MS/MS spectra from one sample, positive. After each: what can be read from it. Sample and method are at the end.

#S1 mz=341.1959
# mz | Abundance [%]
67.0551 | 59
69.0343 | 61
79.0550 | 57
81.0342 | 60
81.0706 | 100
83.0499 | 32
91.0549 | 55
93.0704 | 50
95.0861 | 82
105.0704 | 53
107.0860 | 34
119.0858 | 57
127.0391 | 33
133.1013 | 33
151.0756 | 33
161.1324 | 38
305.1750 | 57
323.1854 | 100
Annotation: Ion formula C18H29O6+; adduct and structure open. Confidence 0.96. Collision energy 27.5.
Peak formulas, by exact mass: m/z 323.1854 C18H27O5+ loss of H2O; m/z 305.1750 C18H25O4+ loss of 2 H2O; m/z 161.1324 C12H17+ loss of C6H12O6; m/z 151.0756 C9H11O2+ loss of C9H18O4; m/z 133.1013 C10H13+; m/z 127.0391 C6H7O3+; m/z 119.0858 C9H11+; m/z 107.0860 C8H11+; m/z 105.0704 C8H9+; m/z 95.0861 C7H11+; m/z 93.0704 C7H9+; m/z 91.0549 C7H7+; m/z 83.0499 C5H7O+; m/z 81.0706 C6H9+; m/z 81.0342 C5H5O+; m/z 79.0550 C6H7+; m/z 69.0343 C4H5O+; m/z 67.0551 C5H7+

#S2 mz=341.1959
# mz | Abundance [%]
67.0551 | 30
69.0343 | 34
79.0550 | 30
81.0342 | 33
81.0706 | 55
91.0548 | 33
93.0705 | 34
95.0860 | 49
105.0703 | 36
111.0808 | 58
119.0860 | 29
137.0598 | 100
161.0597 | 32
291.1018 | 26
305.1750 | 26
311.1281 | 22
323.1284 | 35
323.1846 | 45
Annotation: Ion formula C18H29O6+; adduct and structure open. Confidence 0.92. Collision energy 27.5.
Peak formulas, by exact mass: m/z 305.1750 C18H25O4+ loss of 2 H2O; m/z 161.0597 C10H9O2+ loss of C8H20O4; m/z 137.0598 C8H9O2+; m/z 119.0860 C9H11+; m/z 111.0808 C7H11O+; m/z 105.0703 C8H9+; m/z 95.0860 C7H11+; m/z 93.0705 C7H9+; m/z 91.0548 C7H7+; m/z 81.0706 C6H9+; m/z 81.0342 C5H5O+; m/z 79.0550 C6H7+; m/z 69.0343 C4H5O+; m/z 67.0551 C5H7+

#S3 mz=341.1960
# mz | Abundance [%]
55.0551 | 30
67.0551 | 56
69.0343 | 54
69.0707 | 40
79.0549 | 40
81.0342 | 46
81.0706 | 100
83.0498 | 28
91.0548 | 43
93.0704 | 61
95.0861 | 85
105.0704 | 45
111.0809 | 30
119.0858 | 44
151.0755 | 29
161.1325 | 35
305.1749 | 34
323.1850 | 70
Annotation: Ion formula C18H29O6+; adduct and structure open. Confidence 0.96. Collision energy 27.5.
Peak formulas, by exact mass: m/z 323.1850 C18H27O5+ loss of H2O; m/z 305.1749 C18H25O4+ loss of 2 H2O; m/z 161.1325 C12H17+ loss of C6H12O6; m/z 151.0755 C9H11O2+ loss of C9H18O4; m/z 119.0858 C9H11+; m/z 111.0809 C7H11O+; m/z 105.0704 C8H9+; m/z 95.0861 C7H11+; m/z 93.0704 C7H9+; m/z 91.0548 C7H7+; m/z 83.0498 C5H7O+; m/z 81.0706 C6H9+; m/z 81.0342 C5H5O+; m/z 79.0549 C6H7+; m/z 69.0707 C5H9+; m/z 69.0343 C4H5O+; m/z 67.0551 C5H7+; m/z 55.0551 C4H7+

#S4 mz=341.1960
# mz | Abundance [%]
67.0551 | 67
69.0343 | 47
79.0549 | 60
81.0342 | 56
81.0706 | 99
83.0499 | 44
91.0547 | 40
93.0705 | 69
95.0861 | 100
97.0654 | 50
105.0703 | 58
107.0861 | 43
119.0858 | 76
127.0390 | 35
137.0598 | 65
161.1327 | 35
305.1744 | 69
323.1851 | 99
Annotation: Ion formula C18H29O6+; adduct and structure open. Confidence 0.96. Collision energy 27.5.
Peak formulas, by exact mass: m/z 323.1851 C18H27O5+ loss of H2O; m/z 305.1744 C18H25O4+ loss of 2 H2O; m/z 161.1327 C12H17+ loss of C6H12O6; m/z 137.0598 C8H9O2+; m/z 127.0390 C6H7O3+; m/z 119.0858 C9H11+; m/z 107.0861 C8H11+; m/z 105.0703 C8H9+; m/z 97.0654 C6H9O+; m/z 95.0861 C7H11+; m/z 93.0705 C7H9+; m/z 91.0547 C7H7+; m/z 83.0499 C5H7O+; m/z 81.0706 C6H9+; m/z 81.0342 C5H5O+; m/z 79.0549 C6H7+; m/z 69.0343 C4H5O+; m/z 67.0551 C5H7+

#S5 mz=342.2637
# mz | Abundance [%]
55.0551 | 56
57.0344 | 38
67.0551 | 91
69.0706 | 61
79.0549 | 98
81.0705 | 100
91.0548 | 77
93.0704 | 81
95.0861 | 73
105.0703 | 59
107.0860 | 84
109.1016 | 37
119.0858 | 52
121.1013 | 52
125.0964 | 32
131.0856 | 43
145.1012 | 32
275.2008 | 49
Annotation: Ion C19H36NO4+, likely [M+NH4]+ of C19H32O4; structure open. Confidence 0.97. Collision energy 27.5.
Peak formulas, by exact mass: m/z 275.2008 C18H27O2+ loss of CH9NO2; m/z 145.1012 C11H13+ loss of C8H23NO4; m/z 131.0856 C10H11+; m/z 125.0964 C8H13O+; m/z 121.1013 C9H13+; m/z 119.0858 C9H11+; m/z 109.1016 C8H13+; m/z 107.0860 C8H11+; m/z 105.0703 C8H9+; m/z 95.0861 C7H11+; m/z 93.0704 C7H9+; m/z 91.0548 C7H7+; m/z 81.0705 C6H9+; m/z 79.0549 C6H7+; m/z 69.0706 C5H9+; m/z 67.0551 C5H7+; m/z 57.0344 C3H5O+; m/z 55.0551 C4H7+

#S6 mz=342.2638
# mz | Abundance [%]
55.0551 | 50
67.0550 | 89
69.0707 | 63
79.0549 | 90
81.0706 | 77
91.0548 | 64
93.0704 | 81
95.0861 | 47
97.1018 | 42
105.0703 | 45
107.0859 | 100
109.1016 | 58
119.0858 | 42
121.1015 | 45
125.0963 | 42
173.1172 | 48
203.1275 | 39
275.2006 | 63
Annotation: Ion C19H36NO4+, likely [M+NH4]+ of C19H32O4; structure open. Confidence 0.90. Collision energy 27.5.
Peak formulas, by exact mass: m/z 275.2006 C18H27O2+ loss of CH9NO2; m/z 203.1275 C10H19O4+ loss of C9H17N; m/z 173.1172 C9H17O3+ loss of C10H19NO; m/z 125.0963 C8H13O+; m/z 121.1015 C9H13+; m/z 119.0858 C9H11+; m/z 109.1016 C8H13+; m/z 107.0859 C8H11+; m/z 105.0703 C8H9+; m/z 97.1018 C7H13+; m/z 95.0861 C7H11+; m/z 93.0704 C7H9+; m/z 91.0548 C7H7+; m/z 81.0706 C6H9+; m/z 79.0549 C6H7+; m/z 69.0707 C5H9+; m/z 67.0550 C5H7+; m/z 55.0551 C4H7+

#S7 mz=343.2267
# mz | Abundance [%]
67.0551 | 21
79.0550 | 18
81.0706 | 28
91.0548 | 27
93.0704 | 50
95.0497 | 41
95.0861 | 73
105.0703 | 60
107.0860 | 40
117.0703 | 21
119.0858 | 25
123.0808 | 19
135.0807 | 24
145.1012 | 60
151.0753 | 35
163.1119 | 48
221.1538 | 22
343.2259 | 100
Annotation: Ion formula C22H31O3+; adduct and structure open. Confidence 1.00. Collision energy 27.5.
Peak formulas, by exact mass: m/z 343.2259 precursor; m/z 221.1538 C14H21O2+ loss of C8H10O; m/z 163.1119 C11H15O+ loss of C11H16O2; m/z 151.0753 C9H11O2+ loss of C13H20O; m/z 145.1012 C11H13+ loss of C11H18O3; m/z 135.0807 C9H11O+; m/z 123.0808 C8H11O+; m/z 119.0858 C9H11+; m/z 117.0703 C9H9+; m/z 107.0860 C8H11+; m/z 105.0703 C8H9+; m/z 95.0861 C7H11+; m/z 95.0497 C6H7O+; m/z 93.0704 C7H9+; m/z 91.0548 C7H7+; m/z 81.0706 C6H9+; m/z 79.0550 C6H7+; m/z 67.0551 C5H7+

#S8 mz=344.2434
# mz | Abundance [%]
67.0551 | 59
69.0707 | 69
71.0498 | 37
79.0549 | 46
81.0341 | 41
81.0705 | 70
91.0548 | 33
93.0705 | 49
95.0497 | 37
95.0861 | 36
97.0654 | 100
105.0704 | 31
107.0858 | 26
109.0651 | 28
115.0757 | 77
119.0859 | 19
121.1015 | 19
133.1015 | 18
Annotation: Ion C18H34NO5+, likely [M+NH4]+ of C18H30O5; structure open. Confidence 0.97. Collision energy 27.5.
Peak formulas, by exact mass: m/z 133.1015 C10H13+; m/z 121.1015 C9H13+; m/z 119.0859 C9H11+; m/z 115.0757 C6H11O2+; m/z 109.0651 C7H9O+; m/z 107.0858 C8H11+; m/z 105.0704 C8H9+; m/z 97.0654 C6H9O+; m/z 95.0861 C7H11+; m/z 95.0497 C6H7O+; m/z 93.0705 C7H9+; m/z 91.0548 C7H7+; m/z 81.0705 C6H9+; m/z 81.0341 C5H5O+; m/z 79.0549 C6H7+; m/z 71.0498 C4H7O+; m/z 69.0707 C5H9+; m/z 67.0551 C5H7+

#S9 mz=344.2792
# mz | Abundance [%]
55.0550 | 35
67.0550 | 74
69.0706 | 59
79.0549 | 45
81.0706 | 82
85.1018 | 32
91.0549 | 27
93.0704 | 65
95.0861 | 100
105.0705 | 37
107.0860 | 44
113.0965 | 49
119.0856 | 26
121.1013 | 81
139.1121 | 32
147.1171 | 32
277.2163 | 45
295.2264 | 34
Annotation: Ion formula C19H38NO4+; adduct and structure open. Confidence 1.00. Collision energy 27.5.
Peak formulas, by exact mass: m/z 295.2264 C18H31O3+ loss of CH7NO; m/z 277.2163 C18H29O2+ loss of CH9NO2; m/z 147.1171 C11H15+ loss of C8H23NO4; m/z 139.1121 C9H15O+; m/z 121.1013 C9H13+; m/z 119.0856 C9H11+; m/z 113.0965 C7H13O+; m/z 107.0860 C8H11+; m/z 105.0705 C8H9+; m/z 95.0861 C7H11+; m/z 93.0704 C7H9+; m/z 91.0549 C7H7+; m/z 85.1018 C6H13+; m/z 81.0706 C6H9+; m/z 79.0549 C6H7+; m/z 69.0706 C5H9+; m/z 67.0550 C5H7+; m/z 55.0550 C4H7+

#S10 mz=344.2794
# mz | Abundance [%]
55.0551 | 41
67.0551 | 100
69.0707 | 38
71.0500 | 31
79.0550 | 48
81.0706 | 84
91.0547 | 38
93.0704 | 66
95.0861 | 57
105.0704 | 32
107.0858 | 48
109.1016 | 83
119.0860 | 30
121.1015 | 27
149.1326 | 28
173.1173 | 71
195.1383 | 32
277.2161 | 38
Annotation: Ion C19H38NO4+, likely [M+NH4]+ of C19H34O4; structure open. Class: Fatty Acyls. Confidence 0.95. Collision energy 27.5.
Peak formulas, by exact mass: m/z 277.2161 C18H29O2+ loss of CH9NO2; m/z 173.1173 C9H17O3+ loss of C10H21NO; m/z 149.1326 C11H17+ loss of C8H21NO4; m/z 121.1015 C9H13+; m/z 119.0860 C9H11+; m/z 109.1016 C8H13+; m/z 107.0858 C8H11+; m/z 105.0704 C8H9+; m/z 95.0861 C7H11+; m/z 93.0704 C7H9+; m/z 91.0547 C7H7+; m/z 81.0706 C6H9+; m/z 79.0550 C6H7+; m/z 71.0500 C4H7O+; m/z 69.0707 C5H9+; m/z 67.0551 C5H7+; m/z 55.0551 C4H7+

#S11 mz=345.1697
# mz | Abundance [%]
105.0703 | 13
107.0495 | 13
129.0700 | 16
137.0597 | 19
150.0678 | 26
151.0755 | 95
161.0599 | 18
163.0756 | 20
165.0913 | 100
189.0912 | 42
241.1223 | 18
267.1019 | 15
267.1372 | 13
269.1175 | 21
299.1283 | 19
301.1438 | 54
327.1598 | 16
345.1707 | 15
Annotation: Ion C20H25O5+, likely [M+H]+ of C20H24O5; structure open. Confidence 0.83. Collision energy 27.5.
Peak formulas, by exact mass: m/z 345.1707 precursor; m/z 327.1598 C20H23O4+ loss of H2O; m/z 301.1438 C18H21O4+ loss of C2H4O; m/z 299.1283 C18H19O4+ loss of C2H6O; m/z 269.1175 C17H17O3+ loss of C3H8O2; m/z 267.1019 C17H15O3+ loss of C3H10O2; m/z 241.1223 C16H17O2+ loss of C4H8O3; m/z 189.0912 C12H13O2+ loss of C8H12O3; m/z 165.0913 C10H13O2+ loss of C10H12O3; m/z 163.0756 C10H11O2+ loss of C10H14O3; m/z 161.0599 C10H9O2+ loss of C10H16O3; m/z 151.0755 C9H11O2+ loss of C11H14O3; m/z 150.0678 C9H10O2+•; m/z 137.0597 C8H9O2+; m/z 129.0700 C10H9+; m/z 107.0495 C7H7O+; m/z 105.0703 C8H9+
Possible structures for C20H24O5 [M+H]+ (probability): COc1ccc(C2Cc3cc(CCCO)cc(OC)c3O2)cc1OC: 23%; not listed: 77%

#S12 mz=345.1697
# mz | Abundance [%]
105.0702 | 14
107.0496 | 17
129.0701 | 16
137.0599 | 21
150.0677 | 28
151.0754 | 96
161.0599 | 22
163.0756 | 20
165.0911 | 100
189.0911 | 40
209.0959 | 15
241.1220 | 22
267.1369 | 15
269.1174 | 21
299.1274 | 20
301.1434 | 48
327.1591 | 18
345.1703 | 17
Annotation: Ion C20H25O5+, likely [M+H]+ of C20H24O5; structure open. Confidence 0.83. Collision energy 27.5.
Peak formulas, by exact mass: m/z 345.1703 precursor; m/z 327.1591 C20H23O4+ loss of H2O; m/z 301.1434 C18H21O4+ loss of C2H4O; m/z 299.1274 C18H19O4+ loss of C2H6O; m/z 269.1174 C17H17O3+ loss of C3H8O2; m/z 241.1220 C16H17O2+ loss of C4H8O3; m/z 209.0959 C15H13O+ loss of C5H12O4; m/z 189.0911 C12H13O2+ loss of C8H12O3; m/z 165.0911 C10H13O2+ loss of C10H12O3; m/z 163.0756 C10H11O2+ loss of C10H14O3; m/z 161.0599 C10H9O2+ loss of C10H16O3; m/z 151.0754 C9H11O2+ loss of C11H14O3; m/z 150.0677 C9H10O2+•; m/z 137.0599 C8H9O2+; m/z 129.0701 C10H9+; m/z 107.0496 C7H7O+; m/z 105.0702 C8H9+
Possible structures for C20H24O5 [M+H]+ (probability): COc1ccc(C2Cc3cc(CCCO)cc(OC)c3O2)cc1OC: 23%; not listed: 77%

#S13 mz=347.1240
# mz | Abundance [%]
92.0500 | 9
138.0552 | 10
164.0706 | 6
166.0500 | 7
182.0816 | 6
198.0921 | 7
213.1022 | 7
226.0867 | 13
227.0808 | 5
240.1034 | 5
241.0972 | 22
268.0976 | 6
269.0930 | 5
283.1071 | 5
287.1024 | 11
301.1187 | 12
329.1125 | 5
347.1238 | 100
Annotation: Ion C17H19N2O6+, likely [M+H]+ of C17H18N2O6; structure open. Confidence 0.79. Collision energy 27.5.
Peak formulas, by exact mass: m/z 347.1238 precursor; m/z 301.1187 C16H17N2O4+ loss of CH2O2; m/z 287.1024 C15H15N2O4+ loss of C2H4O2; m/z 269.0930 C15H13N2O3+ loss of C2H6O3; m/z 268.0976 C16H14NO3+ loss of CH5NO3; m/z 241.0972 C14H13N2O2+ loss of C3H6O4; m/z 240.1034 C15H14NO2+ loss of C2H5NO4; m/z 226.0867 C14H12NO2+ loss of C3H7NO4; m/z 213.1022 C13H13N2O+ loss of C4H6O5; m/z 198.0921 C13H12NO+ loss of C4H7NO5; m/z 182.0816 C9H12NO3+ loss of C8H7NO3; m/z 166.0500 C8H8NO3+ loss of C9H11NO3; m/z 164.0706 C9H10NO2+ loss of C8H9NO4; m/z 138.0552 C7H8NO2+; m/z 92.0500 C6H6N+

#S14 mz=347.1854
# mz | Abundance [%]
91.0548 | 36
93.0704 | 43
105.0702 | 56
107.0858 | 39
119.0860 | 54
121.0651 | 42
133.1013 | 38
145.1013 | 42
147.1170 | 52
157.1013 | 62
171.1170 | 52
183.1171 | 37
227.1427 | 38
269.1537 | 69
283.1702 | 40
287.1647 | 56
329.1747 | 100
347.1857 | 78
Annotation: Ion formula C20H27O5+; adduct and structure open. Confidence 0.99. Collision energy 27.5.
Peak formulas, by exact mass: m/z 347.1857 precursor; m/z 329.1747 C20H25O4+ loss of H2O; m/z 287.1647 C18H23O3+ loss of C2H4O2; m/z 283.1702 C19H23O2+ loss of CH2O2 + H2O; m/z 269.1537 C18H21O2+ loss of C2H6O3; m/z 227.1427 C16H19O+ loss of C4H8O4; m/z 183.1171 C14H15+ loss of C6H12O5; m/z 171.1170 C13H15+ loss of C7H12O5; m/z 157.1013 C12H13+ loss of C8H14O5; m/z 147.1170 C11H15+; m/z 145.1013 C11H13+; m/z 133.1013 C10H13+; m/z 121.0651 C8H9O+; m/z 119.0860 C9H11+; m/z 107.0858 C8H11+; m/z 105.0702 C8H9+; m/z 93.0704 C7H9+; m/z 91.0548 C7H7+

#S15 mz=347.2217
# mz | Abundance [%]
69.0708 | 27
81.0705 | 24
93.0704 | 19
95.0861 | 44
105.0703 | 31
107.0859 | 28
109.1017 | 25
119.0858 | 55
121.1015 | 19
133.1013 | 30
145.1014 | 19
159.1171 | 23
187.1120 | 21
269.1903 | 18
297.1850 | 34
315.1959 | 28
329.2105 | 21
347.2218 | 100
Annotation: Ion formula C21H31O4+; adduct and structure open. Confidence 1.00. Collision energy 27.5.
Peak formulas, by exact mass: m/z 347.2218 precursor; m/z 315.1959 C20H27O3+ loss of CH4O; m/z 297.1850 C20H25O2+ loss of CH6O2; m/z 269.1903 C19H25O+ loss of C2H6O3; m/z 187.1120 C13H15O+ loss of C8H16O3; m/z 159.1171 C12H15+ loss of C9H16O4; m/z 145.1014 C11H13+; m/z 133.1013 C10H13+; m/z 121.1015 C9H13+; m/z 119.0858 C9H11+; m/z 109.1017 C8H13+; m/z 107.0859 C8H11+; m/z 105.0703 C8H9+; m/z 95.0861 C7H11+; m/z 93.0704 C7H9+; m/z 81.0705 C6H9+; m/z 69.0708 C5H9+

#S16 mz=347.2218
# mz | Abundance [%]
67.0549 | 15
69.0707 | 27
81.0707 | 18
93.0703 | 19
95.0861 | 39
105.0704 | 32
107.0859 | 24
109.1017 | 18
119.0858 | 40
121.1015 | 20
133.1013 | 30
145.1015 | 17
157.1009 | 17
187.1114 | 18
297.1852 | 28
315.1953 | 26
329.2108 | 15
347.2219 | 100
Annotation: Ion formula C21H31O4+; adduct and structure open. Confidence 1.00. Collision energy 27.5.
Peak formulas, by exact mass: m/z 347.2219 precursor; m/z 329.2108 C21H29O3+ loss of H2O; m/z 315.1953 C20H27O3+ loss of CH4O; m/z 297.1852 C20H25O2+ loss of CH6O2; m/z 187.1114 C13H15O+ loss of C8H16O3; m/z 157.1009 C12H13+ loss of C9H18O4; m/z 145.1015 C11H13+; m/z 133.1013 C10H13+; m/z 121.1015 C9H13+; m/z 119.0858 C9H11+; m/z 109.1017 C8H13+; m/z 107.0859 C8H11+; m/z 105.0704 C8H9+; m/z 95.0861 C7H11+; m/z 93.0703 C7H9+; m/z 81.0707 C6H9+; m/z 69.0707 C5H9+; m/z 67.0549 C5H7+

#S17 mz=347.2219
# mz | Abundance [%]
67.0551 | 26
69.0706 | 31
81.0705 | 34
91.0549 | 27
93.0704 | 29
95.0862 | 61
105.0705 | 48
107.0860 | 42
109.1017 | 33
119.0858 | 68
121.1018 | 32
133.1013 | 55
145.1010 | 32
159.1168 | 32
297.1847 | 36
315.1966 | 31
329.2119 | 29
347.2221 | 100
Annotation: Ion formula C21H31O4+; adduct and structure open. Confidence 1.00. Collision energy 27.5.
Peak formulas, by exact mass: m/z 347.2221 precursor; m/z 329.2119 C21H29O3+ loss of H2O; m/z 315.1966 C20H27O3+ loss of CH4O; m/z 297.1847 C20H25O2+ loss of CH6O2; m/z 159.1168 C12H15+ loss of C9H16O4; m/z 145.1010 C11H13+; m/z 133.1013 C10H13+; m/z 121.1018 C9H13+; m/z 119.0858 C9H11+; m/z 109.1017 C8H13+; m/z 107.0860 C8H11+; m/z 105.0705 C8H9+; m/z 95.0862 C7H11+; m/z 93.0704 C7H9+; m/z 91.0549 C7H7+; m/z 81.0705 C6H9+; m/z 69.0706 C5H9+; m/z 67.0551 C5H7+

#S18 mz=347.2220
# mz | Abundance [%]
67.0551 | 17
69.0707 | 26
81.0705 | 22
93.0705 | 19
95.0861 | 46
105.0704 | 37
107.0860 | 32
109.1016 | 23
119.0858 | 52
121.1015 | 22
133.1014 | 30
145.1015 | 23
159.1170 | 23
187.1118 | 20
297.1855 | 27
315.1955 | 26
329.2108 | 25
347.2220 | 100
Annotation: Ion formula C21H31O4+; adduct and structure open. Confidence 1.00. Collision energy 27.5.
Peak formulas, by exact mass: m/z 347.2220 precursor; m/z 329.2108 C21H29O3+ loss of H2O; m/z 315.1955 C20H27O3+ loss of CH4O; m/z 297.1855 C20H25O2+ loss of CH6O2; m/z 187.1118 C13H15O+ loss of C8H16O3; m/z 159.1170 C12H15+ loss of C9H16O4; m/z 145.1015 C11H13+; m/z 133.1014 C10H13+; m/z 121.1015 C9H13+; m/z 119.0858 C9H11+; m/z 109.1016 C8H13+; m/z 107.0860 C8H11+; m/z 105.0704 C8H9+; m/z 95.0861 C7H11+; m/z 93.0705 C7H9+; m/z 81.0705 C6H9+; m/z 69.0707 C5H9+; m/z 67.0551 C5H7+

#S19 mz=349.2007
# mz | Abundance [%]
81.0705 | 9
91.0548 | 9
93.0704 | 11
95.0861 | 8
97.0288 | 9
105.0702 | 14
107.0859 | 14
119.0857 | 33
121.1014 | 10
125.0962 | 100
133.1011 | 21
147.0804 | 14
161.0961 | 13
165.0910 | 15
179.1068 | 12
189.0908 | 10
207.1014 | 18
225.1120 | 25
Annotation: Ion formula C20H29O5+; adduct and structure open. Confidence 1.00. Collision energy 27.5.
Peak formulas, by exact mass: m/z 225.1120 C12H17O4+ loss of C8H12O; m/z 207.1014 C12H15O3+ loss of C8H14O2; m/z 189.0908 C12H13O2+ loss of C8H16O3; m/z 179.1068 C11H15O2+ loss of C9H14O3; m/z 165.0910 C10H13O2+ loss of C10H16O3; m/z 161.0961 C11H13O+ loss of C9H16O4; m/z 147.0804 C10H11O+; m/z 133.1011 C10H13+; m/z 125.0962 C8H13O+; m/z 121.1014 C9H13+; m/z 119.0857 C9H11+; m/z 107.0859 C8H11+; m/z 105.0702 C8H9+; m/z 97.0288 C5H5O2+; m/z 95.0861 C7H11+; m/z 93.0704 C7H9+; m/z 91.0548 C7H7+; m/z 81.0705 C6H9+

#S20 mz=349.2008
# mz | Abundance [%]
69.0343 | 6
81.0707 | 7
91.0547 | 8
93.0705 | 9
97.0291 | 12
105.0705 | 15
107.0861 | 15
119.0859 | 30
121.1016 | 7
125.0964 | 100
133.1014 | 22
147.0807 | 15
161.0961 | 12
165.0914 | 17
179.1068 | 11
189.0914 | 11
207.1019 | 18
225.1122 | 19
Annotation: Ion formula C20H29O5+; adduct and structure open. Confidence 1.00. Collision energy 27.5.
Peak formulas, by exact mass: m/z 225.1122 C12H17O4+ loss of C8H12O; m/z 207.1019 C12H15O3+ loss of C8H14O2; m/z 189.0914 C12H13O2+ loss of C8H16O3; m/z 179.1068 C11H15O2+ loss of C9H14O3; m/z 165.0914 C10H13O2+ loss of C10H16O3; m/z 161.0961 C11H13O+ loss of C9H16O4; m/z 147.0807 C10H11O+; m/z 133.1014 C10H13+; m/z 125.0964 C8H13O+; m/z 121.1016 C9H13+; m/z 119.0859 C9H11+; m/z 107.0861 C8H11+; m/z 105.0705 C8H9+; m/z 97.0291 C5H5O2+; m/z 93.0705 C7H9+; m/z 91.0547 C7H7+; m/z 81.0707 C6H9+; m/z 69.0343 C4H5O+

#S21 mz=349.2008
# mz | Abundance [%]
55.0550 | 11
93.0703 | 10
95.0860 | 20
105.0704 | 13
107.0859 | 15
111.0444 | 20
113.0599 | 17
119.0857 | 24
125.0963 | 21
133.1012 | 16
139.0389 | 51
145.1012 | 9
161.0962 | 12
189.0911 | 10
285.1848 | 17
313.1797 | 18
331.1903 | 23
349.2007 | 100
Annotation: Ion formula C20H29O5+; adduct and structure open. Confidence 0.99. Collision energy 27.5.
Peak formulas, by exact mass: m/z 349.2007 precursor; m/z 331.1903 C20H27O4+ loss of H2O; m/z 313.1797 C20H25O3+ loss of 2 H2O; m/z 285.1848 C19H25O2+ loss of CH2O2 + H2O; m/z 189.0911 C12H13O2+ loss of C8H16O3; m/z 161.0962 C11H13O+ loss of C9H16O4; m/z 145.1012 C11H13+; m/z 139.0389 C7H7O3+; m/z 133.1012 C10H13+; m/z 125.0963 C8H13O+; m/z 119.0857 C9H11+; m/z 113.0599 C6H9O2+; m/z 111.0444 C6H7O2+; m/z 107.0859 C8H11+; m/z 105.0704 C8H9+; m/z 95.0860 C7H11+; m/z 93.0703 C7H9+; m/z 55.0550 C4H7+

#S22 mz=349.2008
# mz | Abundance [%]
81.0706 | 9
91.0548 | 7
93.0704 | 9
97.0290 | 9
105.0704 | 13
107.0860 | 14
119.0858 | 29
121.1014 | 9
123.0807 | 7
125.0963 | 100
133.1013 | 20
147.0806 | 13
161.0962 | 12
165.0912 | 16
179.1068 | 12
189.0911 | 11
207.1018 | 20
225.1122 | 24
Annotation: Ion formula C20H29O5+; adduct and structure open. Confidence 1.00. Collision energy 27.5.
Peak formulas, by exact mass: m/z 225.1122 C12H17O4+ loss of C8H12O; m/z 207.1018 C12H15O3+ loss of C8H14O2; m/z 189.0911 C12H13O2+ loss of C8H16O3; m/z 179.1068 C11H15O2+ loss of C9H14O3; m/z 165.0912 C10H13O2+ loss of C10H16O3; m/z 161.0962 C11H13O+ loss of C9H16O4; m/z 147.0806 C10H11O+; m/z 133.1013 C10H13+; m/z 125.0963 C8H13O+; m/z 123.0807 C8H11O+; m/z 121.1014 C9H13+; m/z 119.0858 C9H11+; m/z 107.0860 C8H11+; m/z 105.0704 C8H9+; m/z 97.0290 C5H5O2+; m/z 93.0704 C7H9+; m/z 91.0548 C7H7+; m/z 81.0706 C6H9+

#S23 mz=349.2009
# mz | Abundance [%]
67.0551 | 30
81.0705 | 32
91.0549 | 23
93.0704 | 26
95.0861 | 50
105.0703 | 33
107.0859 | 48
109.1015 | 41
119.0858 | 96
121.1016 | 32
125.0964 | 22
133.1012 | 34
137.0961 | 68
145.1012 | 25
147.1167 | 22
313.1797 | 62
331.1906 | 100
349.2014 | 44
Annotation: Ion C20H29O5+, likely [M+H]+ of C20H28O5; structure open. Confidence 0.84. Collision energy 27.5.
Peak formulas, by exact mass: m/z 349.2014 precursor; m/z 331.1906 C20H27O4+ loss of H2O; m/z 313.1797 C20H25O3+ loss of 2 H2O; m/z 147.1167 C11H15+; m/z 145.1012 C11H13+; m/z 137.0961 C9H13O+; m/z 133.1012 C10H13+; m/z 125.0964 C8H13O+; m/z 121.1016 C9H13+; m/z 119.0858 C9H11+; m/z 109.1015 C8H13+; m/z 107.0859 C8H11+; m/z 105.0703 C8H9+; m/z 95.0861 C7H11+; m/z 93.0704 C7H9+; m/z 91.0549 C7H7+; m/z 81.0705 C6H9+; m/z 67.0551 C5H7+

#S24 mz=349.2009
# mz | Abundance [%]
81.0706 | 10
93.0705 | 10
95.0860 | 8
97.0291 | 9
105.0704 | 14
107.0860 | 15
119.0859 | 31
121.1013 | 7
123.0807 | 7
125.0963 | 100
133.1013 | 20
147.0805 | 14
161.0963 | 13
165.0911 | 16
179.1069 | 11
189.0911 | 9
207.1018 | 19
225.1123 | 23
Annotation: Ion formula C20H29O5+; adduct and structure open. Confidence 1.00. Collision energy 27.5.
Peak formulas, by exact mass: m/z 225.1123 C12H17O4+ loss of C8H12O; m/z 207.1018 C12H15O3+ loss of C8H14O2; m/z 189.0911 C12H13O2+ loss of C8H16O3; m/z 179.1069 C11H15O2+ loss of C9H14O3; m/z 165.0911 C10H13O2+ loss of C10H16O3; m/z 161.0963 C11H13O+ loss of C9H16O4; m/z 147.0805 C10H11O+; m/z 133.1013 C10H13+; m/z 125.0963 C8H13O+; m/z 123.0807 C8H11O+; m/z 121.1013 C9H13+; m/z 119.0859 C9H11+; m/z 107.0860 C8H11+; m/z 105.0704 C8H9+; m/z 97.0291 C5H5O2+; m/z 95.0860 C7H11+; m/z 93.0705 C7H9+; m/z 81.0706 C6H9+

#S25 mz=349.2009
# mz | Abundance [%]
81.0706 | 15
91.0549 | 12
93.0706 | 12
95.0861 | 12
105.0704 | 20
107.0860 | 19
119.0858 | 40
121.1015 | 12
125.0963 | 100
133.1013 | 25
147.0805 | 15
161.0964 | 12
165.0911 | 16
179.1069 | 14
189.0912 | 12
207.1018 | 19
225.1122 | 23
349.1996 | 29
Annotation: Ion formula C20H29O5+; adduct and structure open. Confidence 1.00. Collision energy 27.5.
Peak formulas, by exact mass: m/z 349.1996 precursor; m/z 225.1122 C12H17O4+ loss of C8H12O; m/z 207.1018 C12H15O3+ loss of C8H14O2; m/z 189.0912 C12H13O2+ loss of C8H16O3; m/z 179.1069 C11H15O2+ loss of C9H14O3; m/z 165.0911 C10H13O2+ loss of C10H16O3; m/z 161.0964 C11H13O+ loss of C9H16O4; m/z 147.0805 C10H11O+; m/z 133.1013 C10H13+; m/z 125.0963 C8H13O+; m/z 121.1015 C9H13+; m/z 119.0858 C9H11+; m/z 107.0860 C8H11+; m/z 105.0704 C8H9+; m/z 95.0861 C7H11+; m/z 93.0706 C7H9+; m/z 91.0549 C7H7+; m/z 81.0706 C6H9+

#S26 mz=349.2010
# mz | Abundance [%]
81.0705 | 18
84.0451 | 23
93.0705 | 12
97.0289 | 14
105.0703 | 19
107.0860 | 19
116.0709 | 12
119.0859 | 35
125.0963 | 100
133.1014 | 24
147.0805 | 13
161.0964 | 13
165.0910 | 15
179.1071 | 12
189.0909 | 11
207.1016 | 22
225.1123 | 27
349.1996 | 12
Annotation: Precursor ion composition C20H29O5+; no structure assigned. Collision energy 27.5.
Peak formulas, by exact mass: m/z 349.1996 precursor; m/z 225.1123 C12H17O4+ loss of C8H12O; m/z 207.1016 C12H15O3+ loss of C8H14O2; m/z 189.0909 C12H13O2+ loss of C8H16O3; m/z 179.1071 C11H15O2+ loss of C9H14O3; m/z 165.0910 C10H13O2+ loss of C10H16O3; m/z 161.0964 C11H13O+ loss of C9H16O4; m/z 147.0805 C10H11O+; m/z 133.1014 C10H13+; m/z 125.0963 C8H13O+; m/z 119.0859 C9H11+; m/z 107.0860 C8H11+; m/z 105.0703 C8H9+; m/z 97.0289 C5H5O2+; m/z 93.0705 C7H9+; m/z 81.0705 C6H9+

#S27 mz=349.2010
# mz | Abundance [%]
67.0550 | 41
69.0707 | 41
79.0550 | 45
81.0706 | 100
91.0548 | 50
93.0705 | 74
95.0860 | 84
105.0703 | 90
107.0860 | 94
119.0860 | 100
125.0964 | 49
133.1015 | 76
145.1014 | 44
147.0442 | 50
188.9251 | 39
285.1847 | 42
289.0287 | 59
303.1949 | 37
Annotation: Best formula C20H28O5 as [M+H]+; not identified further. Collision energy 27.5.
Peak formulas, by exact mass: m/z 285.1847 C19H25O2+ loss of CH2O2 + H2O; m/z 147.0442 C9H7O2+; m/z 145.1014 C11H13+; m/z 133.1015 C10H13+; m/z 125.0964 C8H13O+; m/z 119.0860 C9H11+; m/z 107.0860 C8H11+; m/z 105.0703 C8H9+; m/z 95.0860 C7H11+; m/z 93.0705 C7H9+; m/z 91.0548 C7H7+; m/z 81.0706 C6H9+; m/z 79.0550 C6H7+; m/z 69.0707 C5H9+; m/z 67.0550 C5H7+

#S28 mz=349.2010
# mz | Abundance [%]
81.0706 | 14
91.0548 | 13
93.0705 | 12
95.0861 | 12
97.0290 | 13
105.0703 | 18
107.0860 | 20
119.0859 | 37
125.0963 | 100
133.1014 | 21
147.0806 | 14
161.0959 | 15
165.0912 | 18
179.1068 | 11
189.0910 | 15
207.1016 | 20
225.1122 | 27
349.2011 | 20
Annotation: Ion C20H29O5+, likely [M+H]+ of C20H28O5; structure open. Confidence 0.80. Collision energy 27.5.
Peak formulas, by exact mass: m/z 349.2011 precursor; m/z 225.1122 C12H17O4+ loss of C8H12O; m/z 207.1016 C12H15O3+ loss of C8H14O2; m/z 189.0910 C12H13O2+ loss of C8H16O3; m/z 179.1068 C11H15O2+ loss of C9H14O3; m/z 165.0912 C10H13O2+ loss of C10H16O3; m/z 161.0959 C11H13O+ loss of C9H16O4; m/z 147.0806 C10H11O+; m/z 133.1014 C10H13+; m/z 125.0963 C8H13O+; m/z 119.0859 C9H11+; m/z 107.0860 C8H11+; m/z 105.0703 C8H9+; m/z 97.0290 C5H5O2+; m/z 95.0861 C7H11+; m/z 93.0705 C7H9+; m/z 91.0548 C7H7+; m/z 81.0706 C6H9+

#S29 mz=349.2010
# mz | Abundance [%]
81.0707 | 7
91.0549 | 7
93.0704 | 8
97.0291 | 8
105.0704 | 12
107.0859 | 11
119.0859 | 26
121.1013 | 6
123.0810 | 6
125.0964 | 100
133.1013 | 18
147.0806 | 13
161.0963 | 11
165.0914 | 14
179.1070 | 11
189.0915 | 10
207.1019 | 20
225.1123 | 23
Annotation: Ion formula C20H29O5+; adduct and structure open. Confidence 1.00. Collision energy 27.5.
Peak formulas, by exact mass: m/z 225.1123 C12H17O4+ loss of C8H12O; m/z 207.1019 C12H15O3+ loss of C8H14O2; m/z 189.0915 C12H13O2+ loss of C8H16O3; m/z 179.1070 C11H15O2+ loss of C9H14O3; m/z 165.0914 C10H13O2+ loss of C10H16O3; m/z 161.0963 C11H13O+ loss of C9H16O4; m/z 147.0806 C10H11O+; m/z 133.1013 C10H13+; m/z 125.0964 C8H13O+; m/z 123.0810 C8H11O+; m/z 121.1013 C9H13+; m/z 119.0859 C9H11+; m/z 107.0859 C8H11+; m/z 105.0704 C8H9+; m/z 97.0291 C5H5O2+; m/z 93.0704 C7H9+; m/z 91.0549 C7H7+; m/z 81.0707 C6H9+

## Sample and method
Study organism: Solidago canadensis
Instrument: Q Exactive
Dataset: Reference metabolome of Solidago canadensis, several tissues, redundant spectra removed
